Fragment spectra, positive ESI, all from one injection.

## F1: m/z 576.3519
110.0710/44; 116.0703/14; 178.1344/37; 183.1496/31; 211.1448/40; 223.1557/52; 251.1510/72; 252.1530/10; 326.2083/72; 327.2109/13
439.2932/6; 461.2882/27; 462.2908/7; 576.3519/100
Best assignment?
Ion C28H46N7O6+, likely [M+H]+ of C28H45N7O6; structure open. Confidence 0.99. Eluted at 2.5 min.
Ranked candidates for C28H45N7O6 [M+H]+: CC(C)CC(NC(=O)C1CCCN1C(=O)C(CC(C)C)NC(=O)C(N)Cc1cnc[nH]1)C(=O)N1CCCC1C(=O)O (0.13) | CCC(C)C(NC(=O)C1CCCN1C(=O)C(NC(=O)C(N)Cc1cnc[nH]1)C(C)CC)C(=O)N1CCCC1C(=O)O (in silico) (0.04) | CCC(C)C(NC(=O)C(N)Cc1cnc[nH]1)C(=O)N1CCCC1C(=O)NC(CC(C)C)C(=O)N1CCCC1C(=O)O (in silico) (0.03) | none of these (0.80)

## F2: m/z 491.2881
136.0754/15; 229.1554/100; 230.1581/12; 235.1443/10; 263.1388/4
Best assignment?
Main product ions: 229.1554 C11H21N2O3+, 136.0754 C8H10NO+. Ion formula C25H39N4O6+; adduct and structure open. Likely class: Carboxylic acids and derivatives. Confidence 0.99. Eluted at 2.5 min.

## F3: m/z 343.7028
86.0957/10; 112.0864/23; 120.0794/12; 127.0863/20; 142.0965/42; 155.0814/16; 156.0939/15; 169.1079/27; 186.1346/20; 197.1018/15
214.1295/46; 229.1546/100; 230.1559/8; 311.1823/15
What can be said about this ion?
No annotation. Eluted at 2.5 min.

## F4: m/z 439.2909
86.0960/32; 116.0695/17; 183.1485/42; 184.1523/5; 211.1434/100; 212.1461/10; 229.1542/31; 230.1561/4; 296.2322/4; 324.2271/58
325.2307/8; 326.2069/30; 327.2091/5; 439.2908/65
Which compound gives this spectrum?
Peaks explained: 324.2271 C17H30N3O3+, 211.1434 C11H19N2O2+, 183.1485 C10H19N2O+, 86.0960 C5H12N+. Ion C22H39N4O5+, likely [M+H]+ of C22H38N4O5; structure open. Confidence 0.99. Eluted at 2.6 min.
Ranked candidates for C22H38N4O5 [M+H]+: CC(C)CC(N)C(=O)N1CCCC1C(=O)NC(CC(C)C)C(=O)N1CCCC1C(=O)O (in silico) (0.07) | CCC(C)C(N)C(=O)N1CCCC1C(=O)NC(CC(C)C)C(=O)N1CCCC1C(=O)O (in silico) (0.04) | CCC(C)C(NC(=O)C1CCCN1C(=O)C(N)CC(C)C)C(=O)N1CCCC1C(=O)O (in silico) (0.03) | none of these (0.86)

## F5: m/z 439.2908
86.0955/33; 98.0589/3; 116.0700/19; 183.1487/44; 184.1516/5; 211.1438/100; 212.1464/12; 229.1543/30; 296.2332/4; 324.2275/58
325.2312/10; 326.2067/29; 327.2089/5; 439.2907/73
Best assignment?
Ion C22H39N4O5+, likely [M+H]+ of C22H38N4O5; structure open. Likely class: Polypeptides. Confidence 0.98. Eluted at 2.6 min.
Ranked candidates for C22H38N4O5 [M+H]+: CC(C)CC(N)C(=O)N1CCCC1C(=O)NC(CC(C)C)C(=O)N1CCCC1C(=O)O (in silico) (0.07) | CCC(C)C(N)C(=O)N1CCCC1C(=O)NC(CC(C)C)C(=O)N1CCCC1C(=O)O (in silico) (0.04) | CCC(C)C(NC(=O)C1CCCN1C(=O)C(N)CC(C)C)C(=O)N1CCCC1C(=O)O (in silico) (0.03) | none of these (0.86)

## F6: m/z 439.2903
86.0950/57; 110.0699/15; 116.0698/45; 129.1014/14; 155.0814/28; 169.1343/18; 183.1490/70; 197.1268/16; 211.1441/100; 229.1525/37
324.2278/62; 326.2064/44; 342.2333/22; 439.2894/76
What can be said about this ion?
Assigned ions: 324.2278 C17H30N3O3+, 211.1441 C11H19N2O2+, 183.1490 C10H19N2O+, 86.0950 C5H12N+. Ion C22H39N4O5+, likely [M+H]+ of C22H38N4O5; structure open. Likely class: Polypeptides. Confidence 0.93. Eluted at 2.6 min.

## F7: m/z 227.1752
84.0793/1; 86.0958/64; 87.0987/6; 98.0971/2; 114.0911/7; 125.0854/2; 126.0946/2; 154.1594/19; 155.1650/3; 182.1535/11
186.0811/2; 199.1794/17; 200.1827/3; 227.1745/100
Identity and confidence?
Main product ions: 199.1794 C11H23N2O+, 182.1535 C11H20NO+, 154.1594 C10H20N+, 86.0958 C5H12N+. Ion C12H23N2O2+, likely [M+H]+ of C12H22N2O2; structure open. Likely class: Carboxylic acids and derivatives. Confidence 0.97. Eluted at 2.8 min.
Ranked candidates for C12H22N2O2 [M+H]+: Cyclo(L-leucyl-leucyl), CC(C)CC1NC(=O)C(CC(C)C)NC1=O (0.51) | Cyclo-(Leu-Ile), CCC(C)C1N=C(O)C(CC(C)C)N=C1O (0.04) | none of these (0.45)

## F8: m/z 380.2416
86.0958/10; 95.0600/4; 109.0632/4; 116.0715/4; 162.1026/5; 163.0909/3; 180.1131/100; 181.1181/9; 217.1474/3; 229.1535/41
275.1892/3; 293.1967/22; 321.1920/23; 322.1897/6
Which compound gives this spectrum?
No confident match or formula. Eluted at 2.8 min.

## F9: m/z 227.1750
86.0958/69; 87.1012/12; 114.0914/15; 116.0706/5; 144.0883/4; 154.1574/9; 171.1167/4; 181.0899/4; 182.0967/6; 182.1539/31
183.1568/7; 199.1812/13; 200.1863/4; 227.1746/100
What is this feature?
Ion C12H23N2O2+, likely [M+H]+ of C12H22N2O2; structure open. Likely class: Carboxylic acids and derivatives. Confidence 0.92. Eluted at 2.8 min.
Ranked candidates for C12H22N2O2 [M+H]+: Cyclo(L-leucyl-leucyl), CC(C)CC1NC(=O)C(CC(C)C)NC1=O (0.51) | Cyclo-(Leu-Ile), CCC(C)C1N=C(O)C(CC(C)C)N=C1O (0.04) | none of these (0.45)

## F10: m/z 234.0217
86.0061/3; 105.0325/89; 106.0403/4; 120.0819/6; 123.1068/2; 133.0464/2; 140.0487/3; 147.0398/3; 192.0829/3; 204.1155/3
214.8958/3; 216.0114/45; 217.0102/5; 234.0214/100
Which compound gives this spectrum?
Ion C11H8NO3S+, likely [M+H]+ of C11H7NO3S; structure open. Confidence 0.97. Eluted at 3.0 min.
Ranked candidates for C11H7NO3S [M+H]+: 2-benzoyl-1,3-thiazole-4-carboxylic acid, O=C(O)c1csc(C(=O)c2ccccc2)n1 (0.39) | 5-benzoyl-1,2-thiazole-3-carboxylic acid, O=C(O)c1cc(C(=O)c2ccccc2)sn1 (0.26) | none of these (0.35)

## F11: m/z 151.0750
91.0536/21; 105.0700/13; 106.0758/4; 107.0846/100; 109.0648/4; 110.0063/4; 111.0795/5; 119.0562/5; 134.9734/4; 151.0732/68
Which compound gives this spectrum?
Level 2: 3,4-Dimethylbenzoic acid | C9H10O2 | [M+H]+ | Cc1ccc(C(=O)O)cc1C The isomer Hydrocinnamic acid (O=C(O)CCc1ccccc1) fits about as well. Eluted at 3.1 min.

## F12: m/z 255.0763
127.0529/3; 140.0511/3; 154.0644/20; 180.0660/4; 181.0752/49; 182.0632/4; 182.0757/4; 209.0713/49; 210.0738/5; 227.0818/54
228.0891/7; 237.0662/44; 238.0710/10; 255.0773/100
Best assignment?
Ion C14H11N2O3+, likely [M+H]+ of C14H10N2O3; structure open. Confidence 0.95. Eluted at 3.1 min.
Ranked candidates for C14H10N2O3 [M+H]+: 9H-Pyrido(3,4-b)indole-3-carboxylic acid, 1-acetyl-, CC(=O)c1nc(C(=O)O)cc2c1[nH]c1ccccc12 (0.15) | O=C(O)c1cc2c([nH]c3ccccc32)c(C=CO)n1 (in silico) (0.10) | none of these (0.75)

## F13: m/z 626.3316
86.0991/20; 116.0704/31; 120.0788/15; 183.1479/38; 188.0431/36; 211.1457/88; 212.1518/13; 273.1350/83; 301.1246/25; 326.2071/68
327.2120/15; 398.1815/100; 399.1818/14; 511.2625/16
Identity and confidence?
Ion C31H44N7O7+, likely [M+H]+ of C31H43N7O7; structure open. Confidence 0.93. Eluted at 3.3 min.

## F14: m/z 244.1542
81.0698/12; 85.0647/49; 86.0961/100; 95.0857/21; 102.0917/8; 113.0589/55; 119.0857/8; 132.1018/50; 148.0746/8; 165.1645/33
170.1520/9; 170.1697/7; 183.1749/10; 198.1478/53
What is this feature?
Fragments: 198.1478 C11H20NO2+, 113.0589 C6H9O2+, 86.0961 C5H12N+. Ion formula C12H22NO4+; adduct and structure open. Likely class: Carboxylic acids and derivatives. Confidence 1.00. Eluted at 3.4 min.

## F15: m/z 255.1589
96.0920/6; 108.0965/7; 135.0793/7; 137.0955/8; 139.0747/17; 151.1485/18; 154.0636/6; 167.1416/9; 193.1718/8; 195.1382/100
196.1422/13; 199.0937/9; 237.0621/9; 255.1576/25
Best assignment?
Main product ions: 195.1382 C12H19O2+, 151.1485 C11H19+. Ion formula C14H23O4+; adduct and structure open. Confidence 0.95. Eluted at 3.4 min.

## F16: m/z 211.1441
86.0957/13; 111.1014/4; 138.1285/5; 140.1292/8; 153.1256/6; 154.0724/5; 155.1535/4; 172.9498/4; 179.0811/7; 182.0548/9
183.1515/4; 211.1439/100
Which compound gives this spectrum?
Peaks explained: 155.1535 C9H19N2+, 153.1256 C10H17O+, 86.0957 C5H12N+. Ion C11H19N2O2+, likely [M+H]+ of C11H18N2O2; structure open. Likely class: Carboxylic acids and derivatives. Confidence 0.96. Eluted at 3.9 min.
Ranked candidates for C11H18N2O2 [M+H]+: Cyclo(proline-leucine), CC(C)CC1NC(=O)C2CCCN2C1=O (0.35) | CCCCC1NC(=O)C2CCCN2C1=O (0.06) | none of these (0.59)

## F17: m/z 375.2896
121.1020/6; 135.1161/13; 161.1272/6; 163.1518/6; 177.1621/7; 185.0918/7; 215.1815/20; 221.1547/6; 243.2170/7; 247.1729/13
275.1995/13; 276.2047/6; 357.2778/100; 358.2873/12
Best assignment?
Ion formula C24H39O3+; adduct and structure open. Confidence 1.00. Eluted at 4.1 min.

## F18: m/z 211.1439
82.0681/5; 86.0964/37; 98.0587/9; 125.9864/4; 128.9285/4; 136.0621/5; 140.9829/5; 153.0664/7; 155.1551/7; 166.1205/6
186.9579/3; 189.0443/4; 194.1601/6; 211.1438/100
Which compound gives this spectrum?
Ion C11H19N2O2+, likely [M+H]+ of C11H18N2O2; structure open. Confidence 0.93. Eluted at 4.2 min.

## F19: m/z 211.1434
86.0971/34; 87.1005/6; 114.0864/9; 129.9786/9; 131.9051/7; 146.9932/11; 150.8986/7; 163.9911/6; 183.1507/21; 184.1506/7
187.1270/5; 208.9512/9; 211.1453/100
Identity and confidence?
No annotation. Eluted at 4.7 min.

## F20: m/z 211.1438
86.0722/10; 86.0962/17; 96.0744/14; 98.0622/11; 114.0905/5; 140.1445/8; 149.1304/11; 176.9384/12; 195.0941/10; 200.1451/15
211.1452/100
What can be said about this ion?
Unassigned. Eluted at 7.5 min.

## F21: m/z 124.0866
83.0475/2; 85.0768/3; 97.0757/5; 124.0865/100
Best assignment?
Ion C6H10N3+, likely [M+H]+ of C6H9N3; structure open. Confidence 0.93. Eluted at 8.0 min.
Ranked candidates for C6H9N3 [M+H]+: 2-(1-cyanoethylamino)propanenitrile, CC(C#N)NC(C)C#N (0.08) | 5,6-dimethylpyrazin-2-amine, Cc1ncc(N)nc1C (0.04) | none of these (0.88)

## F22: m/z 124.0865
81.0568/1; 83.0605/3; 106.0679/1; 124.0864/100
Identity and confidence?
Ion formula C6H10N3+; adduct and structure open. Confidence 1.00. Eluted at 9.0 min.

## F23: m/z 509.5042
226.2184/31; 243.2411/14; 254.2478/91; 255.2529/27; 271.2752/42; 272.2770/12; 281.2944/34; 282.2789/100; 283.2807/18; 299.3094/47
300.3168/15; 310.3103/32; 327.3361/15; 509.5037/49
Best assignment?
Ion C32H65N2O2+, likely [M+H]+ of C32H64N2O2; structure open. Confidence 0.93. Eluted at 9.3 min.
Ranked candidates for C32H64N2O2 [M+H]+: N-[2-(tetradecanoylamino)ethyl]hexadecanamide, CCCCCCCCCCCCCCCC(=O)NCCNC(=O)CCCCCCCCCCCCC (0.50) | none of these (0.50)

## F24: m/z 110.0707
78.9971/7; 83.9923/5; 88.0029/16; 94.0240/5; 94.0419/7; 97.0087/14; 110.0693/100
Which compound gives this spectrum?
No confident match or formula. Eluted at 9.9 min.

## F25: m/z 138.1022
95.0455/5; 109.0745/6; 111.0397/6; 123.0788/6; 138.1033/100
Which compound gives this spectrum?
Ion C7H12N3+, likely [M+H]+ of C7H11N3; structure open. Confidence 0.91. Eluted at 10.0 min.

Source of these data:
Species named by the depositors: Homo sapiens
Instrument: maXis
Material: culture supernatant
Strain: Staphylococcus epidermidis SK135
Setting: aerobic
Method: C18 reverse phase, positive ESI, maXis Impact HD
Extract: SPE, 100% methanol elution
Medium: reinforced clostridial medium
Title: HMP cultures full set
